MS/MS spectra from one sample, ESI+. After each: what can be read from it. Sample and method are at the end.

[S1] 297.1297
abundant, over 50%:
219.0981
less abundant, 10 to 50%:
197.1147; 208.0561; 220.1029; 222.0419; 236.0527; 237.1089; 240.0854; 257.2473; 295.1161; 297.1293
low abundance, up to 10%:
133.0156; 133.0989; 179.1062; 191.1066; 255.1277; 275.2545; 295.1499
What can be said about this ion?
No confident match or formula. Elutes at 2.7 min.

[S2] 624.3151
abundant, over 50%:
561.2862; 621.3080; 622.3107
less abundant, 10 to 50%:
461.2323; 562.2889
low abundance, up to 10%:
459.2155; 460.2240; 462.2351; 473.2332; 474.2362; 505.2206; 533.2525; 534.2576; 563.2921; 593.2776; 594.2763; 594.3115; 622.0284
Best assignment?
No annotation. Elutes at 10.1 min.

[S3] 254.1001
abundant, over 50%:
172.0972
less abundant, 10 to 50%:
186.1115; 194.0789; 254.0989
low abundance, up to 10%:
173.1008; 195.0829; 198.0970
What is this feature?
Likely formula C10H17NO5 ([M+Na]+, ion C10H17NNaO5+). Likely class: Carboxylic acids and derivatives. Elutes at 10.7 min.
Peak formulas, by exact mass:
- 254.0989 C10H17NNaO5+ precursor
- 194.0789 C8H13NNaO3+ (loss of C2H4O2)
- 186.1115 C9H16NO3+ (loss of CHNaO2)
- 172.0972 C8H14NO3+ (loss of C2H3NaO2)
Chance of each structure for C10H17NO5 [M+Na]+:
- 2-[acetyl(2-acetyloxyethyl)amino]ethyl acetate, CC(=O)OCCN(CCOC(C)=O)C(C)=O (0.42)
- (2-acetamido-3-acetyloxybutyl) acetate, CC(=O)NC(COC(C)=O)C(C)OC(C)=O (0.04)
- CC(=O)OCC(COC(C)=O)N(C)C(C)=O (in silico) (0.03)
- not listed (0.51)

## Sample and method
Species: Cyanobacteria
MS platform: maXis
Data set: Cyanobacteria Plate 32 33 34
